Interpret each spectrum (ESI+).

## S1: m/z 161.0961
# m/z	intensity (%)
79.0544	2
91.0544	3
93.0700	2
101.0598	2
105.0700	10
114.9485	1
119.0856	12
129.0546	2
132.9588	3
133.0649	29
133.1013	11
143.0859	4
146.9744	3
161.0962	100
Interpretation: Composition C11H13O+; not identified further. Eluted at 15.1 min.
Assigned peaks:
- m/z 79.0544 C6H7+ loss of C5H6O
- m/z 91.0544 C7H7+ loss of C4H6O
- m/z 93.0700 C7H9+ loss of C4H4O
- m/z 105.0700 C8H9+ loss of C3H4O
- m/z 119.0856 C9H11+ loss of C2H2O
- m/z 133.0649 C9H9O+ loss of C2H4
- m/z 133.1013 C10H13+ loss of CO
- m/z 143.0859 C11H11+ loss of H2O
- m/z 161.0962 C11H13O+ precursor

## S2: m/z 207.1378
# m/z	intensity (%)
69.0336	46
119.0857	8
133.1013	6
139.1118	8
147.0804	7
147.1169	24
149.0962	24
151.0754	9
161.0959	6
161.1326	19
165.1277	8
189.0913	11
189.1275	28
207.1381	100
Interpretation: Likely formula C13H18O2 ([M+H]+, ion C13H19O2+). Eluted at 15.1 min.
Chance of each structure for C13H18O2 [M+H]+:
- alpha-3-Oxo-damascone, CC=CC(=O)C1C(C)=CC(=O)CC1(C)C: 0.26
- CC=CC(=O)C1C(C)(C)CC=C2OC21C: 0.04
- CC=CC(=O)C12OC(C=C1C)CC2(C)C: 0.03
- something else: 0.67
Assigned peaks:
- m/z 69.0336 C4H5O+
- m/z 119.0857 C9H11+ loss of C4H8O2
- m/z 133.1013 C10H13+ loss of C3H6O2
- m/z 139.1118 C9H15O+ loss of C4H4O
- m/z 147.0804 C10H11O+ loss of C3H8O
- m/z 147.1169 C11H15+ loss of C2H4O2
- m/z 149.0962 C10H13O+ loss of C3H6O
- m/z 151.0754 C9H11O2+ loss of C4H8
- m/z 161.0959 C11H13O+ loss of C2H6O
- m/z 161.1326 C12H17+ loss of CH2O2
- m/z 165.1277 C11H17O+ loss of C2H2O
- m/z 189.1275 C13H17O+ loss of H2O
- m/z 207.1381 C13H19O2+ precursor

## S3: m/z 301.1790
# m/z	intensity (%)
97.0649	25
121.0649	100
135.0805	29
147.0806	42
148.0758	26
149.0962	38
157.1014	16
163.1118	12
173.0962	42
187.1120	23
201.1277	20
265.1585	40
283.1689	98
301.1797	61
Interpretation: Likely formula C19H24O3 ([M+H]+, ion C19H25O3+). Likely class: Steroids and steroid derivatives. Eluted at 15.2 min.
Chance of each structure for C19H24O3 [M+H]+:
- CC12C=CC(=O)C=C1CCC1C2C(O)CC2(C)C(=O)CCC12: 0.15
- CC12C=CC(=O)CC1=CC(O)C1C2CCC2(C)C(=O)CCC12: 0.04
- CC12C=CC(=O)C=C1CCC1C2CC(O)C2(C)C(=O)CCC12: 0.03
- 14-Hydroxyandrosta-1,4-diene-3,17-dione, CC12C=CC(=O)C=C1CCC1C2CCC2(C)C(=O)CCC12O: 0.03
- something else: 0.75
Assigned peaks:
- m/z 97.0649 C6H9O+
- m/z 121.0649 C8H9O+
- m/z 135.0805 C9H11O+
- m/z 147.0806 C10H11O+
- m/z 149.0962 C10H13O+
- m/z 157.1014 C12H13+
- m/z 163.1118 C11H15O+
- m/z 173.0962 C12H13O+
- m/z 187.1120 C13H15O+
- m/z 201.1277 C14H17O+
- m/z 265.1585 C19H21O+ loss of 2 H2O
- m/z 283.1689 C19H23O2+ loss of H2O
- m/z 301.1797 C19H25O3+ precursor

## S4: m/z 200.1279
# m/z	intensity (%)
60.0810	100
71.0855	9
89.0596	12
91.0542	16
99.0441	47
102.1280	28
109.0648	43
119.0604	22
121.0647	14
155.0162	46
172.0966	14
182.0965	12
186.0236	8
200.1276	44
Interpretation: Composition C10H18NO3+; not identified further. Eluted at 15.2 min.
Assigned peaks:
- m/z 71.0855 C5H11+
- m/z 89.0596 C4H9O2+
- m/z 91.0542 C7H7+
- m/z 99.0441 C5H7O2+
- m/z 109.0648 C7H9O+ loss of C3H9NO2
- m/z 121.0647 C8H9O+ loss of C2H9NO2
- m/z 172.0966 C8H14NO3+ loss of C2H4
- m/z 200.1276 C10H18NO3+ precursor

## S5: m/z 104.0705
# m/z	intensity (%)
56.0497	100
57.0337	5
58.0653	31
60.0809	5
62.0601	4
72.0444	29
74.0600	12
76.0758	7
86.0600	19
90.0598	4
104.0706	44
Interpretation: Composition C4H10NO2+; not identified further. Eluted at 15.2 min.
Assigned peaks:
- m/z 56.0497 C3H6N+ loss of CH4O2
- m/z 57.0337 C3H5O+ loss of CH5NO
- m/z 58.0653 C3H8N+ loss of CH2O2
- m/z 60.0809 C3H10N+ loss of CO2
- m/z 62.0601 C2H8NO+ loss of C2H2O
- m/z 72.0444 C3H6NO+ loss of CH4O
- m/z 74.0600 C3H8NO+ loss of CH2O
- m/z 76.0758 C3H10NO+ loss of CO
- m/z 86.0600 C4H8NO+ loss of H2O
- m/z 104.0706 C4H10NO2+ precursor

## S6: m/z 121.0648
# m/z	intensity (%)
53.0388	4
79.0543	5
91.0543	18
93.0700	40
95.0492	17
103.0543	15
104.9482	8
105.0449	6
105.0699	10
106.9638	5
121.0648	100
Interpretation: Composition C8H9O+; not identified further. Eluted at 15.2 min.
Assigned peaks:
- m/z 53.0388 C4H5+ loss of C4H4O
- m/z 79.0543 C6H7+ loss of C2H2O
- m/z 91.0543 C7H7+ loss of CH2O
- m/z 93.0700 C7H9+ loss of CO
- m/z 95.0492 C6H7O+ loss of C2H2
- m/z 103.0543 C8H7+ loss of H2O
- m/z 121.0648 C8H9O+ precursor

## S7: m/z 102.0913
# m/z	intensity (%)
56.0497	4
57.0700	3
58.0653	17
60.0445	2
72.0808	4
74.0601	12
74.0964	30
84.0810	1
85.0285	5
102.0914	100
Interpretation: Composition C5H12NO+; not identified further. Eluted at 15.2 min.
Assigned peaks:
- m/z 56.0497 C3H6N+ loss of C2H6O
- m/z 57.0700 C4H9+ loss of CH3NO
- m/z 58.0653 C3H8N+ loss of C2H4O
- m/z 60.0445 C2H6NO+ loss of C3H6
- m/z 72.0808 C4H10N+ loss of CH2O
- m/z 74.0601 C3H8NO+ loss of C2H4
- m/z 74.0964 C4H12N+ loss of CO
- m/z 84.0810 C5H10N+ loss of H2O
- m/z 102.0914 C5H12NO+ precursor

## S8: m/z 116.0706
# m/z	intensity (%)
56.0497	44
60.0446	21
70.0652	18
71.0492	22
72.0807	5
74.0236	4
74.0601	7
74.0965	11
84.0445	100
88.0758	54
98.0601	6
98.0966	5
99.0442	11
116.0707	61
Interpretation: Composition C5H10NO2+; not identified further. Eluted at 15.2 min.
Assigned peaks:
- m/z 56.0497 C3H6N+ loss of C2H4O2
- m/z 60.0446 C2H6NO+ loss of C3H4O
- m/z 70.0652 C4H8N+ loss of CH2O2
- m/z 71.0492 C4H7O+ loss of CH3NO
- m/z 72.0807 C4H10N+ loss of CO2
- m/z 74.0236 C2H4NO2+ loss of C3H6
- m/z 74.0601 C3H8NO+ loss of C2H2O
- m/z 84.0445 C4H6NO+ loss of CH4O
- m/z 88.0758 C4H10NO+ loss of CO
- m/z 98.0601 C5H8NO+ loss of H2O
- m/z 99.0442 C5H7O2+ loss of NH3
- m/z 116.0707 C5H10NO2+ precursor

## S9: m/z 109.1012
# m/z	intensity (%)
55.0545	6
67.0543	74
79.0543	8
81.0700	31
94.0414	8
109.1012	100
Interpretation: Composition C8H13+; not identified further. Eluted at 15.3 min.
Assigned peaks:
- m/z 55.0545 C4H7+ loss of C4H6
- m/z 67.0543 C5H7+ loss of C3H6
- m/z 79.0543 C6H7+ loss of C2H6
- m/z 81.0700 C6H9+ loss of C2H4
- m/z 109.1012 C8H13+ precursor

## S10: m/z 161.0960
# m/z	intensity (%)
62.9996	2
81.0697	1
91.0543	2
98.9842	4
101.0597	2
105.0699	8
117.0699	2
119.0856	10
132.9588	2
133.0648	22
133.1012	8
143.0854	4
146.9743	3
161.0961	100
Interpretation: Composition C11H13O+; not identified further. Eluted at 15.3 min.
Assigned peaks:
- m/z 81.0697 C6H9+ loss of C5H4O
- m/z 91.0543 C7H7+ loss of C4H6O
- m/z 105.0699 C8H9+ loss of C3H4O
- m/z 117.0699 C9H9+ loss of C2H4O
- m/z 119.0856 C9H11+ loss of C2H2O
- m/z 133.0648 C9H9O+ loss of C2H4
- m/z 133.1012 C10H13+ loss of CO
- m/z 143.0854 C11H11+ loss of H2O
- m/z 161.0961 C11H13O+ precursor

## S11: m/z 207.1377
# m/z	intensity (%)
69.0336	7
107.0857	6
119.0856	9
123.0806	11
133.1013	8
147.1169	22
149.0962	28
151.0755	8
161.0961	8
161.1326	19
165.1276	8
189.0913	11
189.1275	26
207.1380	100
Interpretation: Composition C13H19O2+; not identified further. Eluted at 15.3 min.
Assigned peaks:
- m/z 69.0336 C4H5O+
- m/z 107.0857 C8H11+
- m/z 119.0856 C9H11+ loss of C4H8O2
- m/z 123.0806 C8H11O+ loss of C5H8O
- m/z 133.1013 C10H13+ loss of C3H6O2
- m/z 147.1169 C11H15+ loss of C2H4O2
- m/z 149.0962 C10H13O+ loss of C3H6O
- m/z 151.0755 C9H11O2+ loss of C4H8
- m/z 161.0961 C11H13O+ loss of C2H6O
- m/z 161.1326 C12H17+ loss of CH2O2
- m/z 165.1276 C11H17O+ loss of C2H2O
- m/z 189.1275 C13H17O+ loss of H2O
- m/z 207.1380 C13H19O2+ precursor

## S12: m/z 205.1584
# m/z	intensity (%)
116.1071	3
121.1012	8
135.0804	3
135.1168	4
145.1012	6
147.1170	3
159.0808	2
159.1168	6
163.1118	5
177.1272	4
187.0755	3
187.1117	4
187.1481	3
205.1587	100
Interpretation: Composition C14H21O+; not identified further. Eluted at 15.4 min.
Assigned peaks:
- m/z 121.1012 C9H13+ loss of C5H8O
- m/z 135.0804 C9H11O+ loss of C5H10
- m/z 135.1168 C10H15+ loss of C4H6O
- m/z 145.1012 C11H13+ loss of C3H8O
- m/z 147.1170 C11H15+ loss of C3H6O
- m/z 159.1168 C12H15+ loss of C2H6O
- m/z 163.1118 C11H15O+ loss of C3H6
- m/z 177.1272 C12H17O+ loss of C2H4
- m/z 187.1481 C14H19+ loss of H2O
- m/z 205.1587 C14H21O+ precursor

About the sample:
Acquired on: Q Exactive HF
Study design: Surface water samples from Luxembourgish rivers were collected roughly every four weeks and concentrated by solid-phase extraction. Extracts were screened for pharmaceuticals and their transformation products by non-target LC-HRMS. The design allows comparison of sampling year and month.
Material: river surface water
Extract: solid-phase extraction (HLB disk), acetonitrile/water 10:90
Setting: river, Luxembourg monitoring
Method: LC-HRMS Q Exactive HF, positive mode
Title: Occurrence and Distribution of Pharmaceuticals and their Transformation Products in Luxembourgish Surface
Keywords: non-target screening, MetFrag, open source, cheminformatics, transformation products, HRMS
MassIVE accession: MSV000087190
